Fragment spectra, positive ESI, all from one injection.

Scan(title=1, precursor_mz=211.1455, precursor_charge="1+", peak_mz=np.array([166.1227, 124.0757, 211.1446, 138.0913, 194.1176, 126.0913, 83.0857, 152.1069, 124.1121, 193.1349, 55.0548, 164.1068, 147.1168, 107.0855, 125.0789, 139.0948, 192.1009, 95.0856, 167.1265, 151.1118, 195.1207, 97.0649, 176.1064, 167.0704, 96.0808, 149.0963, 123.0805, 165.0914]), i=np.array([100, 98, 98, 96, 77, 52, 33, 33, 29, 21, 15, 14, 11, 10, 10, 10, 9, 9, 9, 9, 8, 8, 8, 8, 8, 7, 7, 7]), ann=["C10H16NO+ (CH3NO lost)", "C7H10NO+ (C4H9NO lost)", "C11H19N2O2+ precursor", "C8H12NO+ (C3H7NO lost)", "C11H16NO2+ (NH3 lost)", "C7H12NO+ (C4H7NO lost)", "C6H11+ (C5H8N2O2 lost)", "C9H14NO+ (C2H5NO lost)", "C8H14N+ (C3H5NO2 lost)", "", "C4H7+ (C7H12N2O2 lost)", "C10H14NO+ (CH5NO lost)", "", "C8H11+ (C3H8N2O2 lost)", "", "", "", "C7H11+ (C4H8N2O2 lost)", "", "C10H15O+ (CH4N2O lost)", "", "C6H9O+ (C5H10N2O lost)", "C11H14NO+ (H2O + NH3 lost)", "", "C6H10N+ (C5H9NO2 lost)", "C10H13O+ (CH6N2O lost)", "C8H11O+ (C3H8N2O lost)", "C10H13O2+ (CH6N2 lost)"])
Interpretation: Ion formula C11H19N2O2+; adduct and structure open. Estimated probability 0.98. RT = 161 s

Scan(title=2, precursor_mz=309.0969, precursor_charge="1+", peak_mz=np.array([147.0441, 126.0913, 148.0475, 166.0863, 83.0857, 291.1694, 97.0284, 119.0491, 116.0706, 55.0548, 165.0547, 309.0962, 81.0701, 85.0286, 245.0695, 69.0339]), i=np.array([100, 20, 11, 8, 7, 7, 6, 5, 4, 3, 3, 3, 3, 2, 2, 2]), ann=["C9H7O2+ (C6H10O5 lost)", "", "", "", "C6H11+", "", "C5H5O2+", "C8H7O+ (C7H10O6 lost)", "", "", "", "C15H17O7+ precursor", "", "", "", ""])
Interpretation: Ion formula probably C15H17O7+. Estimated probability 0.62. RT = 162 s

Scan(title=3, precursor_mz=253.1432, precursor_charge="1+", peak_mz=np.array([193.1224, 135.0804, 235.1329, 253.1422, 217.1226, 189.1274, 192.1102, 194.1261, 194.0895, 195.1026, 101.0234, 111.0805, 207.1381, 81.0702, 149.0963, 175.1117, 121.0648, 193.0863, 171.1167, 136.0838, 95.0856, 150.0995, 93.0700, 147.1170, 107.0856, 105.0699, 199.1116, 157.1015]), i=np.array([100, 64, 29, 27, 24, 16, 14, 14, 12, 12, 12, 9, 8, 8, 8, 7, 7, 7, 7, 7, 7, 6, 6, 6, 6, 5, 5, 5]), ann=["C12H17O2+ (C2H4O2 lost)", "C9H11O+ (C5H10O3 lost)", "C14H19O3+ (H2O lost)", "C14H21O4+ precursor", "C14H17O2+ (2 H2O lost)", "C13H17O+ (CH2O2 + H2O lost)", "", "", "", "C11H15O3+ (C3H6O lost)", "C4H5O3+ (C10H16O lost)", "C7H11O+ (C7H10O3 lost)", "C13H19O2+ (CH2O2 lost)", "C6H9+ (C8H12O4 lost)", "C10H13O+ (C4H8O3 lost)", "C12H15O+ (C2H6O3 lost)", "C8H9O+ (C6H12O3 lost)", "C11H13O3+ (C3H8O lost)", "C13H15+ (CH6O4 lost)", "", "C7H11+ (C7H10O4 lost)", "", "C7H9+ (C7H12O4 lost)", "C11H15+ (C3H6O4 lost)", "C8H11+ (C6H10O4 lost)", "C8H9+ (C6H12O4 lost)", "C14H15O+ (3 H2O lost)", "C12H13+ (C2H8O4 lost)"])
Interpretation: Likely formula C14H20O4 ([M+H]+, ion C14H21O4+). Estimated probability 0.82. RT = 163 s

Scan(title=4, precursor_mz=317.2100, precursor_charge="1+", peak_mz=np.array([133.0648, 107.0492, 281.1169, 300.1953, 256.1906, 187.0753, 299.1243, 317.2112, 194.1174, 263.1060, 253.1950, 145.0649, 271.2048, 299.1993, 123.0441, 282.1203, 161.0597, 205.0857, 147.1167, 95.0855, 192.1019, 257.1938, 107.0856, 81.0701, 183.0288, 245.0695, 145.1011, 105.0699]), i=np.array([100, 84, 80, 75, 50, 39, 32, 30, 26, 26, 25, 24, 23, 20, 20, 19, 18, 15, 15, 14, 14, 14, 14, 13, 12, 12, 12, 12]), ann=["C9H9O+ (C11H20O2 lost)", "C7H7O+", "", "", "", "C12H11O2+ (C8H18O lost)", "", "C20H29O3+ precursor", "", "", "C19H25+ (CH2O2 + H2O lost)", "C10H9O+ (C10H20O2 lost)", "C19H27O+ (CH2O2 lost)", "C20H27O2+ (H2O lost)", "C7H7O2+ (C13H22O lost)", "", "C10H9O2+ (C10H20O lost)", "C12H13O3+ (C8H16 lost)", "C11H15+ (C9H14O3 lost)", "C7H11+", "", "", "C8H11+", "C6H9+", "", "", "C11H13+ (C9H16O3 lost)", "C8H9+"])
Interpretation: Ion formula C20H29O3+; adduct and structure open. Estimated probability 1.00. RT = 164 s

Scan(title=5, precursor_mz=374.1637, precursor_charge="1+", peak_mz=np.array([259.1327, 321.1153, 186.1039, 322.1186, 260.1361, 241.1224, 179.0703, 293.1200, 137.0598, 204.0633, 265.0887, 147.0440, 241.0531, 214.1348, 242.1275, 107.0492, 161.0598, 199.1117, 294.1227, 187.1081, 213.1280, 86.0966, 95.0856, 81.0701, 339.1268, 167.0707]), i=np.array([100, 86, 23, 19, 18, 17, 13, 13, 10, 7, 6, 5, 5, 5, 5, 5, 4, 4, 3, 3, 3, 3, 2, 2, 2, 2]), ann=["C16H19O3+ (CH9NO3S lost)", "C17H21O4S+ (2 H2O + NH3 lost)", "C13H14O+•", "", "", "C16H17O2+ (CH11NO4S lost)", "C10H11O3+ (C7H17NO3S lost)", "C16H21O3S+ (CH7NO3 lost)", "C8H9O2+", "", "C14H17O3S+ (C3H11NO3 lost)", "C9H7O2+", "C11H13O4S+ (C6H15NO2 lost)", "", "", "C7H7O+", "", "", "", "", "", "", "", "", "", ""])
Interpretation: Likely formula C17H24O6S ([M+NH4]+, ion C17H28NO6S+). Estimated probability 0.93. RT = 164 s

Scan(title=6, precursor_mz=171.1016, precursor_charge="1+", peak_mz=np.array([97.1012, 55.0548, 83.0857, 125.0961, 107.0855, 81.0701, 79.0544, 67.0546, 69.0702, 69.0338, 98.1045, 55.0184, 83.0493, 93.0700, 84.0890, 56.0581, 135.0804, 126.0993, 148.9772, 111.0805, 101.0961, 59.0496, 108.0889]), i=np.array([100, 78, 57, 30, 22, 17, 16, 14, 14, 9, 9, 7, 5, 4, 4, 4, 3, 3, 3, 3, 3, 2, 2]), ann=["C7H13+ (C2H2O3 lost)", "C4H7+ (C5H8O3 lost)", "C6H11+ (C3H4O3 lost)", "C8H13O+ (CH2O2 lost)", "C8H11+ (CH2O2 + H2O lost)", "C6H9+ (C3H6O3 lost)", "C6H7+ (C3H8O3 lost)", "C5H7+ (C4H8O3 lost)", "C5H9+ (C4H6O3 lost)", "C4H5O+ (C5H10O2 lost)", "", "C3H3O+ (C6H12O2 lost)", "C5H7O+ (C4H8O2 lost)", "C7H9+ (C2H6O3 lost)", "", "", "", "", "", "", "", "", ""])
Interpretation: Ion formula C9H15O3+; adduct and structure open. Class: Lactones. Estimated probability 1.00. RT = 164 s

Scan(title=7, precursor_mz=334.1646, precursor_charge="1+", peak_mz=np.array([281.1168, 133.0648, 210.1125, 107.0491, 187.0754, 282.1202, 205.0859, 263.1063, 145.0647, 271.2052, 209.1044, 315.1953, 107.0855, 95.0856, 81.0700, 164.0707, 253.1955, 147.1169, 289.2158, 269.1897, 182.0811, 145.1010, 105.0699, 133.1009, 119.0856, 161.0597, 109.1012, 299.1997]), i=np.array([100, 52, 32, 29, 23, 22, 15, 15, 12, 10, 9, 8, 8, 8, 7, 7, 7, 7, 7, 7, 6, 6, 6, 6, 6, 6, 5, 5]), ann=["C18H17O3+ (2 H2O + NH3 lost)", "C9H9O+", "C11H16NO3+ (C7H8O2 lost)", "C7H7O+", "C12H11O2+ (C6H13NO3 lost)", "", "C12H13O3+ (C6H11NO2 lost)", "C18H15O2+ (H9NO3 lost)", "C10H9O+ (C8H15NO4 lost)", "", "", "", "C8H11+", "C7H11+", "C6H9+", "C9H10NO2+ (C9H14O3 lost)", "", "C11H15+ (C7H9NO5 lost)", "", "", "C9H12NO3+ (C9H12O2 lost)", "C11H13+ (C7H11NO5 lost)", "C8H9+", "C10H13+", "C9H11+", "C10H9O2+ (C8H15NO3 lost)", "C8H13+", ""])
Interpretation: Ion formula C18H24NO5+; adduct and structure open. Estimated probability 1.00. RT = 165 s

Scan(title=8, precursor_mz=189.1120, precursor_charge="1+", peak_mz=np.array([97.1012, 125.0961, 189.1121, 83.0857, 55.0547, 107.0856, 126.0994, 98.1046, 69.0338, 67.0546, 81.0701, 171.1016, 135.0804, 79.0545, 143.1068, 153.0911, 69.0702, 93.0699, 162.0550, 111.0803, 83.0493, 84.0891, 108.0889, 55.0184]), i=np.array([100, 100, 40, 31, 23, 20, 10, 9, 8, 8, 8, 8, 7, 6, 5, 5, 5, 4, 3, 2, 2, 2, 2, 2]), ann=["C7H13+ (C2H4O4 lost)", "C8H13O+ (CH2O2 + H2O lost)", "C9H17O4+ precursor", "C6H11+ (C3H6O4 lost)", "C4H7+ (C5H10O4 lost)", "C8H11+ (CH6O4 lost)", "", "", "C4H5O+ (C5H12O3 lost)", "C5H7+ (C4H10O4 lost)", "C6H9+ (C3H8O4 lost)", "C9H15O3+ (H2O lost)", "C9H11O+ (3 H2O lost)", "C6H7+ (C3H10O4 lost)", "C8H15O2+ (CH2O2 lost)", "C9H13O2+ (2 H2O lost)", "C5H9+ (C4H8O4 lost)", "C7H9+ (C2H8O4 lost)", "", "C7H11O+ (C2H6O3 lost)", "C5H7O+ (C4H10O3 lost)", "", "", "C3H3O+ (C6H14O3 lost)"])
Interpretation: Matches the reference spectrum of Azelaic acid. Formula C9H16O4, ion [M+H]+, structure O=C(O)CCCCCCCC(=O)O. Belongs to Lipids and lipid-like molecules / Fatty Acyls. RT = 165 s

Scan(title=9, precursor_mz=356.1500, precursor_charge="1+", peak_mz=np.array([72.0811, 285.0753, 165.0183, 183.0289, 286.0788, 137.0597, 203.0701, 356.1467, 126.0913, 73.0844, 177.0547, 166.0215, 124.0759, 277.0855, 175.0753, 121.0648, 211.1806, 191.0337, 215.0703, 327.1218, 98.0965, 292.1729, 338.1601, 309.1109, 161.0599, 184.0319, 307.0959, 81.0701]), i=np.array([100, 85, 48, 35, 17, 15, 8, 6, 5, 4, 4, 4, 4, 3, 3, 3, 3, 3, 3, 3, 3, 3, 3, 2, 2, 2, 2, 2]), ann=["C4H10N+", "C16H13O5+ (C4H9N lost)", "C8H5O4+ (C12H17NO lost)", "C8H7O5+ (C12H15N lost)", "", "C8H9O2+", "C12H11O3+ (C8H11NO2 lost)", "C20H22NO5+ precursor", "C7H12NO+", "", "", "", "", "", "", "", "", "", "", "", "", "", "", "", "", "", "", ""])
Interpretation: Likely formula C20H21NO5 ([M+H]+, ion C20H22NO5+). Estimated probability 0.92. RT = 165 s

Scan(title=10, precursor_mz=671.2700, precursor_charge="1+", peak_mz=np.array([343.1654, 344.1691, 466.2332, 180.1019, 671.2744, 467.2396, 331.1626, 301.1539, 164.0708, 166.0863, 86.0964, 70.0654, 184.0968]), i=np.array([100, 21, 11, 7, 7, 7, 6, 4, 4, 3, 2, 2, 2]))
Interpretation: No confident match or formula. RT = 165 s

Scan(title=11, precursor_mz=277.1433, precursor_charge="1+", peak_mz=np.array([163.0754, 259.1326, 199.1117, 241.1223, 145.0648, 277.1431, 213.1277, 260.1360, 213.1634, 164.0789, 186.1040, 135.0804, 161.0961, 171.1169, 99.0441, 223.1120, 231.1743, 242.1256, 200.1150, 157.1012, 159.0807, 81.0701, 195.1169, 117.0699, 259.1674, 115.0542, 185.0963, 171.0805]), i=np.array([100, 73, 36, 35, 25, 24, 19, 15, 14, 12, 11, 11, 11, 9, 8, 8, 7, 7, 6, 6, 6, 6, 5, 5, 4, 4, 4, 4]), ann=["C10H11O2+ (C6H10O2 lost)", "C16H19O3+ (H2O lost)", "C14H15O+ (C2H6O3 lost)", "C16H17O2+ (2 H2O lost)", "C10H9O+ (C6H12O3 lost)", "C16H21O4+ precursor", "C15H17O+ (CH2O2 + H2O lost)", "", "", "", "C13H14O+•", "C9H11O+ (C7H10O3 lost)", "C11H13O+ (C5H8O3 lost)", "C13H15+ (C3H6O4 lost)", "C5H7O2+ (C11H14O2 lost)", "C16H15O+ (3 H2O lost)", "", "", "", "C12H13+ (C4H8O4 lost)", "C11H11O+ (C5H10O3 lost)", "C6H9+ (C10H12O4 lost)", "C15H15+ (CH6O4 lost)", "C9H9+ (C7H12O4 lost)", "", "C9H7+ (C7H14O4 lost)", "", ""])
Interpretation: Ion formula C16H21O4+; adduct and structure open. Estimated probability 1.00. RT = 166 s

Scan(title=12, precursor_mz=389.2697, precursor_charge="1+", peak_mz=np.array([353.2479, 371.2585, 180.1020, 95.0856, 181.1055, 335.2370, 354.2513, 372.2625, 197.1327, 159.1170, 157.1011, 81.0701, 145.1013, 105.0700, 107.0855, 119.0856, 123.0804, 109.1012, 133.1012, 131.0854, 121.1013, 93.0700, 211.1480, 175.1116, 147.1170, 336.2403, 135.1168, 225.1638]), i=np.array([100, 73, 56, 47, 41, 30, 29, 21, 15, 15, 14, 13, 13, 12, 12, 11, 11, 11, 11, 10, 10, 10, 10, 10, 10, 10, 9, 8]), ann=["C24H33O2+ (2 H2O lost)", "C24H35O3+ (H2O lost)", "", "C7H11+", "", "C24H31O+ (3 H2O lost)", "", "", "C15H17+ (C9H20O4 lost)", "C12H15+", "C12H13+", "C6H9+", "C11H13+", "C8H9+", "C8H11+", "C9H11+", "C8H11O+", "C8H13+", "C10H13+", "C10H11+", "", "C7H9+", "C16H19+ (C8H18O4 lost)", "C12H15O+", "C11H15+", "", "C10H15+", "C17H21+ (C7H16O4 lost)"])
Interpretation: Ion formula C24H37O4+; adduct and structure open. Estimated probability 1.00. RT = 167 s

Scan(title=13, precursor_mz=200.1280, precursor_charge="1+", peak_mz=np.array([126.0913, 200.1281, 83.0857, 55.0547, 127.0948, 128.9507, 137.0960]), i=np.array([100, 47, 20, 8, 8, 3, 2]), ann=["C7H12NO+ (C3H6O2 lost)", "C10H18NO3+ precursor", "C6H11+ (C4H7NO3 lost)", "C4H7+ (C6H11NO3 lost)", "", "", ""])
Interpretation: Ion formula C10H18NO3+; adduct and structure open. Estimated probability 0.97. RT = 168 s

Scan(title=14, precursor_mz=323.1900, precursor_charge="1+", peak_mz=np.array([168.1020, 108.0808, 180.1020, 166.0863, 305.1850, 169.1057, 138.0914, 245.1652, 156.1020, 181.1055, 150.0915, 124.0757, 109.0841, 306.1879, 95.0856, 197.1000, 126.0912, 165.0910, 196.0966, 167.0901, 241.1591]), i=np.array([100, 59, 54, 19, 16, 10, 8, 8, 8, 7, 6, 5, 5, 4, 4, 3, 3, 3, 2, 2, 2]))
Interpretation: Unknown. RT = 168 s

Scan(title=15, precursor_mz=289.0703, precursor_charge="1+", peak_mz=np.array([153.0183, 149.0235, 215.0704, 243.0651, 107.0492, 271.0598, 167.0340, 195.0288, 244.0685, 289.0700, 216.0739, 154.0216, 150.0267, 108.0525, 135.0439, 272.0631, 168.0374, 163.0392, 81.0701, 139.0389, 95.0856, 111.0438, 121.1013]), i=np.array([100, 69, 60, 60, 53, 16, 14, 12, 10, 10, 10, 8, 6, 4, 4, 3, 3, 3, 2, 2, 2, 2, 2]), ann=["C7H5O4+ (C8H8O2 lost)", "C8H5O3+ (C7H8O3 lost)", "C13H11O3+ (C2H2O3 lost)", "C14H11O4+ (CH2O2 lost)", "C7H7O+ (C8H6O5 lost)", "C15H11O5+ (H2O lost)", "C8H7O4+ (C7H6O2 lost)", "C9H7O5+ from *C1Oc2cc(O)cc(O)c2C(=O)C1O", "", "C15H13O6+ precursor", "", "", "", "", "C8H7O2+ (C7H6O4 lost)", "", "", "C9H7O3+ (C6H6O3 lost)", "", "C7H7O3+ (C8H6O3 lost)", "", "C6H7O2+ (C9H6O4 lost)", ""])
Interpretation: [M+H]+, C15H12O6, O=C1c2c(O)cc(O)cc2OC(c2ccc(O)cc2)C1O, Dihydrokaempferol [level 2] A positional isomer or stereoisomer could give the same spectrum. RT = 169 s

Scan(title=16, precursor_mz=229.1434, precursor_charge="1+", peak_mz=np.array([229.1435, 147.1168, 165.1274, 81.0700, 175.1118, 123.1168, 157.1012, 105.0699, 119.0855, 148.1201, 121.1012, 193.1222, 91.0542, 211.1327, 107.0855, 97.0648, 67.0546, 166.1310, 133.1011, 69.0702, 109.0648, 93.0699, 95.0855, 83.0857, 176.1151, 95.0492, 83.0492, 129.0698]), i=np.array([100, 97, 47, 24, 22, 20, 17, 16, 14, 13, 12, 10, 10, 7, 7, 7, 7, 6, 6, 5, 4, 4, 4, 4, 3, 3, 3, 3]), ann=["C12H21O4+ precursor", "C11H15+ (CH6O4 lost)", "C11H17O+ (CH2O2 + H2O lost)", "C6H9+ (C6H12O4 lost)", "C12H15O+ (3 H2O lost)", "C9H15+ (C3H6O4 lost)", "C12H13+ (H8O4 lost)", "C8H9+ (C4H12O4 lost)", "C9H11+ (C3H10O4 lost)", "", "", "C12H17O2+ (2 H2O lost)", "C7H7+ (C5H14O4 lost)", "", "C8H11+ (C4H10O4 lost)", "C6H9O+ (C6H12O3 lost)", "C5H7+ (C7H14O4 lost)", "", "C10H13+ (C2H8O4 lost)", "C5H9+ (C7H12O4 lost)", "C7H9O+ (C5H12O3 lost)", "C7H9+ (C5H12O4 lost)", "C7H11+ (C5H10O4 lost)", "C6H11+ (C6H10O4 lost)", "", "C6H7O+ (C6H14O3 lost)", "C5H7O+ (C7H14O3 lost)", "C10H9+ (C2H12O4 lost)"])
Interpretation: Tentative: FA 12:2;O2 (C12H20O4, [M+H]+). Only the carbons, unsaturation and extra oxygens of the chain are known. RT = 169 s

Scan(title=17, precursor_mz=247.1536, precursor_charge="1+", peak_mz=np.array([229.1435, 147.1168, 165.1274, 175.1118, 230.1469, 193.1223, 81.0700, 123.1168, 157.1013, 211.1328, 105.0699, 119.0855, 148.1201, 121.1012, 91.0543, 107.0855, 166.1308, 97.0648, 67.0546, 133.1011, 93.0699, 69.0702, 176.1151, 109.0648, 95.0855, 194.1257, 124.0871, 131.0855]), i=np.array([100, 69, 35, 18, 16, 15, 15, 13, 13, 11, 10, 10, 10, 8, 7, 5, 5, 4, 4, 4, 3, 3, 3, 3, 2, 2, 2, 2]), ann=["C12H21O4+ (H2O lost)", "C11H15+ (CH8O5 lost)", "C11H17O+ (CH6O4 lost)", "C12H15O+ (H8O4 lost)", "", "C12H17O2+ (3 H2O lost)", "C6H9+ (C6H14O5 lost)", "C9H15+ (C3H8O5 lost)", "C12H13+ (H10O5 lost)", "C12H19O3+ (2 H2O lost)", "C8H9+ (C4H14O5 lost)", "C9H11+ (C3H12O5 lost)", "", "", "C7H7+ (C5H16O5 lost)", "C8H11+ (C4H12O5 lost)", "", "C6H9O+ (C6H14O4 lost)", "C5H7+ (C7H16O5 lost)", "C10H13+ (C2H10O5 lost)", "", "", "", "", "", "", "", ""])
Interpretation: Likely formula C12H22O5 ([M+H]+, ion C12H23O5+). Estimated probability 0.99. RT = 170 s.
Ranked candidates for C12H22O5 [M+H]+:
- 3-hydroxydodecanedioic acid, O=C(O)CCCCCCCCC(O)CC(=O)O, p=43%
- 6-hydroxydodecanedioic acid, O=C(O)CCCCCC(O)CCCCC(=O)O, p=8%
- 5-hydroxydodecanedioic acid, O=C(O)CCCCCCC(O)CCCC(=O)O, p=5%
- other, p=44%

Scan(title=18, precursor_mz=193.1224, precursor_charge="1+", peak_mz=np.array([147.1169, 175.1118, 193.1223, 135.0440, 157.1013, 133.1012, 119.0856, 105.0700, 91.0543, 107.9599, 58.0656, 109.0649, 161.0598, 81.0701, 93.0700, 150.0439, 133.0648, 97.0648, 149.0963, 148.1203, 165.1273, 79.0544, 176.1154, 107.0856, 67.0546, 129.0699, 95.0493, 131.0853]), i=np.array([100, 72, 66, 55, 46, 31, 29, 26, 24, 21, 19, 18, 17, 16, 15, 15, 14, 14, 13, 12, 12, 12, 12, 11, 10, 9, 9, 8]), ann=["C11H15+ (CH2O2 lost)", "C12H15O+ (H2O lost)", "C12H17O2+ precursor", "C8H7O2+ (C4H10 lost)", "C12H13+ (2 H2O lost)", "C10H13+ (C2H4O2 lost)", "C9H11+ (C3H6O2 lost)", "C8H9+ (C4H8O2 lost)", "C7H7+ (C5H10O2 lost)", "", "", "C7H9O+ (C5H8O lost)", "", "C6H9+ (C6H8O2 lost)", "C7H9+ (C5H8O2 lost)", "", "C9H9O+ (C3H8O lost)", "C6H9O+ (C6H8O lost)", "C10H13O+ (C2H4O lost)", "", "C11H17O+ (CO lost)", "C6H7+ (C6H10O2 lost)", "", "C8H11+ (C4H6O2 lost)", "C5H7+ (C7H10O2 lost)", "C10H9+ (C2H8O2 lost)", "C6H7O+ (C6H10O lost)", "C10H11+ (C2H6O2 lost)"])
Interpretation: Ion formula C12H17O2+; adduct and structure open. Possibly formed in the source. Estimated probability 1.00. RT = 170 s

Scan(title=19, precursor_mz=211.1327, precursor_charge="1+", peak_mz=np.array([147.1168, 81.0701, 126.0913, 119.0856, 105.0699, 123.1168, 157.1013, 175.1118, 165.1275, 83.0857, 91.0543, 121.1012, 194.1171, 67.0546, 97.0648, 55.0548, 107.0855, 148.1202, 133.1011, 93.0699, 95.0856, 193.1220, 109.0649, 69.0702, 79.0544, 129.0698, 95.0492, 55.0184]), i=np.array([100, 46, 39, 31, 29, 29, 29, 27, 26, 25, 21, 19, 17, 16, 14, 13, 13, 12, 12, 10, 10, 10, 10, 9, 8, 7, 6, 6]), ann=["C11H15+ (CH2O2 + H2O lost)", "C6H9+ (C6H10O3 lost)", "", "C9H11+ (C3H8O3 lost)", "C8H9+ (C4H10O3 lost)", "C9H15+ (C3H4O3 lost)", "C12H13+ (3 H2O lost)", "C12H15O+ (2 H2O lost)", "C11H17O+ (CH2O2 lost)", "C6H11+ (C6H8O3 lost)", "C7H7+ (C5H12O3 lost)", "", "", "C5H7+ (C7H12O3 lost)", "C6H9O+ (C6H10O2 lost)", "C4H7+ (C8H12O3 lost)", "C8H11+ (C4H8O3 lost)", "", "C10H13+ (C2H6O3 lost)", "C7H9+ (C5H10O3 lost)", "C7H11+ (C5H8O3 lost)", "C12H17O2+ (H2O lost)", "C7H9O+ (C5H10O2 lost)", "C5H9+ (C7H10O3 lost)", "C6H7+ (C6H12O3 lost)", "C10H9+ (C2H10O3 lost)", "C6H7O+ (C6H12O2 lost)", "C3H3O+ (C9H16O2 lost)"])
Interpretation: Ion formula C12H19O3+; adduct and structure open. Possibly formed in the source. Estimated probability 1.00. RT = 170 s

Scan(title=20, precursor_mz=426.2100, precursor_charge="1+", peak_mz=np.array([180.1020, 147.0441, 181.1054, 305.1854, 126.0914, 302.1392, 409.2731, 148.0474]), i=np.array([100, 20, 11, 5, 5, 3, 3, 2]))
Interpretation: Unassigned. RT = 170 s

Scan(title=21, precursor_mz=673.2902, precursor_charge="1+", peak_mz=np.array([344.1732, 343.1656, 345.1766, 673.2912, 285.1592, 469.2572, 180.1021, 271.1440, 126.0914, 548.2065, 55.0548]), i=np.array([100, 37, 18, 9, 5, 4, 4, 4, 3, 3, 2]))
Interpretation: No annotation. RT = 170 s

Scan(title=22, precursor_mz=431.3156, precursor_charge="1+", peak_mz=np.array([395.2948, 413.3055, 109.1013, 377.2842, 81.0701, 251.1794, 431.3165, 396.2983, 159.1170, 145.1012, 107.0856, 95.0856, 414.3093, 157.1013, 269.1900, 378.2874, 223.1484, 67.0546, 133.1011, 171.1169, 195.1169, 119.0856, 209.1329, 93.0700, 197.1325, 121.1013, 69.0703, 105.0699]), i=np.array([100, 80, 80, 68, 51, 49, 43, 33, 32, 31, 30, 29, 28, 27, 24, 22, 20, 20, 19, 19, 19, 19, 18, 18, 18, 17, 16, 16]), ann=["C27H39O2+ (2 H2O lost)", "C27H41O3+ (H2O lost)", "C8H13+", "C27H37O+ (3 H2O lost)", "C6H9+", "", "C27H43O4+ precursor", "", "C12H15+", "C11H13+", "C8H11+", "C7H11+", "", "C12H13+", "C19H25O+ (C8H18O3 lost)", "", "C17H19+", "C5H7+", "C10H13+", "C13H15+", "C15H15+", "C9H11+", "C16H17+", "C7H9+", "C15H17+", "", "C5H9+", "C8H9+"])
Interpretation: Ion formula C27H43O4+; adduct and structure open. Estimated probability 1.00. RT = 170 s

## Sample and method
Organism or sample type: Rattus norvegicus
Instrument: Q Exactive
Material: feces
Dataset: ONR RatStudy
MassIVE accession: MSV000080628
